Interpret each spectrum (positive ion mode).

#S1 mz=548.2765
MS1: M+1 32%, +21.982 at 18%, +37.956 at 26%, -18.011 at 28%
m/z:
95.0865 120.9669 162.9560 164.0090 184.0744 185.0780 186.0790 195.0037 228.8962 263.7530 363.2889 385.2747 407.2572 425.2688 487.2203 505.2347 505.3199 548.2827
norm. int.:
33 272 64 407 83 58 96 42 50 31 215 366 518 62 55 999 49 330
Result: Composition C27H44NNaO7P+; not identified further. Class: Glycerophospholipids. (p = 0.98). RT 95 s. Collision energy 25.
Peaks: m/z 548.2827 precursor; m/z 505.2347 C25H39NaO7P+ (loss of C2H5N); m/z 363.2889 C21H40NaO3+; m/z 195.0037 C3H9NaO6P+; m/z 164.0090 C2H8NNaO4P+

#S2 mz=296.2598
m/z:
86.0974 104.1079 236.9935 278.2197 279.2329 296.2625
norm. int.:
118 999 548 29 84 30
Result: Composition C18H34NO2+; not identified further. (p = 0.97). RT 86 s. Collision energy 25.

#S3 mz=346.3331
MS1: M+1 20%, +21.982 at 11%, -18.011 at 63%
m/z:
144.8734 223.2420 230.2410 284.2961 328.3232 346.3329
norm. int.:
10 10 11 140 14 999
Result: Composition C20H44NO3+; not identified further. (p = 0.98). RT 90 s. Collision energy 25.
Peaks: m/z 346.3329 precursor; m/z 328.3232 C20H42NO2+ (loss of H2O); m/z 284.2961 C18H38NO+ (loss of C2H6O2)

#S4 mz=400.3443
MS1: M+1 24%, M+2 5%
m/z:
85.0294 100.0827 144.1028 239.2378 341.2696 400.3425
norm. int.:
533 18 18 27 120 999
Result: Fragments are those of a acylcarnitine. Mass fits CAR 16:0, C23H45NO4, as [M+H]+. The spectrum gives chain length, not branching or attachment site. RT 119 s. Collision energy 25.
Peaks: m/z 400.3425 precursor; m/z 85.0294 C4H5O2+

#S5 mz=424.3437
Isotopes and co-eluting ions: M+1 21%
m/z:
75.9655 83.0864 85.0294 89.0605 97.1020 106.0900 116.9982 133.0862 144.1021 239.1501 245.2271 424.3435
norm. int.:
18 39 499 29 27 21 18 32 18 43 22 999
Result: Composition C25H46NO4+; not identified further. (p = 1.00). RT 105 s. Collision energy 25.
Peaks: m/z 424.3435 precursor; m/z 97.1020 C7H13+; m/z 85.0294 C4H5O2+; m/z 83.0864 C6H11+

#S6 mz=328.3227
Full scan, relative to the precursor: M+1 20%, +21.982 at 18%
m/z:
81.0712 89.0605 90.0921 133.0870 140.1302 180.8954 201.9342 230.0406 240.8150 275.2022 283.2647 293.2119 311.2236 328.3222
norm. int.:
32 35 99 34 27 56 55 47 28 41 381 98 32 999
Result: Composition C20H42NO2+; not identified further. This ion alone may not settle the call. (p = 0.95). RT 87 s. Collision energy 25.
Peaks: m/z 328.3222 precursor; m/z 283.2647 C18H35O2+ (loss of C2H7N); m/z 90.0921 C4H12NO+; m/z 81.0712 C6H9+

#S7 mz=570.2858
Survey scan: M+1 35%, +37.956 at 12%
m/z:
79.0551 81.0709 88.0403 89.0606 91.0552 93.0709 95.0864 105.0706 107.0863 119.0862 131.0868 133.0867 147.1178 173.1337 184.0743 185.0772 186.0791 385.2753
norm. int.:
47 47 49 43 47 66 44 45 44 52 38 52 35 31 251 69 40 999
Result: Level 3: C28H44NO9P | [M+H]+ | LPS 22:6 or isomer. RT 86 s. Collision energy 25.
Peaks: m/z 173.1337 C13H17+; m/z 147.1178 C11H15+; m/z 131.0868 C10H11+; m/z 119.0862 C9H11+; m/z 107.0863 C8H11+; m/z 105.0706 C8H9+; m/z 95.0864 C7H11+; m/z 93.0709 C7H9+; m/z 91.0552 C7H7+

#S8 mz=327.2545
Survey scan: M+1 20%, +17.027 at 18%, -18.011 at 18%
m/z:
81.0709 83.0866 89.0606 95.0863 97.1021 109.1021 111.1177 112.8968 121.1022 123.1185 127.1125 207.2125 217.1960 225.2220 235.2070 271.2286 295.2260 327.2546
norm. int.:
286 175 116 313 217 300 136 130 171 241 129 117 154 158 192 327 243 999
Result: Composition C19H35O4+; not identified further. (p = 0.97). RT 93 s. Collision energy 25.
Peaks: m/z 327.2546 precursor; m/z 271.2286 C16H31O3+ (loss of C3H4O); m/z 235.2070 C16H27O+ (loss of C3H8O3); m/z 217.1960 C16H25+; m/z 207.2125 C15H27+; m/z 127.1125 C8H15O+; m/z 123.1185 C9H15+; m/z 121.1022 C9H13+; m/z 111.1177 C8H15+; m/z 109.1021 C8H13+; m/z 97.1021 C7H13+; m/z 95.0863 C7H11+; m/z 83.0866 C6H11+; m/z 81.0709 C6H9+

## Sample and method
Species: Mus musculus
Instrument: Thermo Q Exactive Plus Orbitrap
Study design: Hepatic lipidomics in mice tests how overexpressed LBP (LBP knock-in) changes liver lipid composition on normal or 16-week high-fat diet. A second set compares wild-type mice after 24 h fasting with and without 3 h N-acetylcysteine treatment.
Treatment: high-fat diet
Genotype: LBP overexpression knock-in (LBP KI/KI)
Time: 16 weeks
Method: positive mode, reversed phase C18
Material: liver
Project: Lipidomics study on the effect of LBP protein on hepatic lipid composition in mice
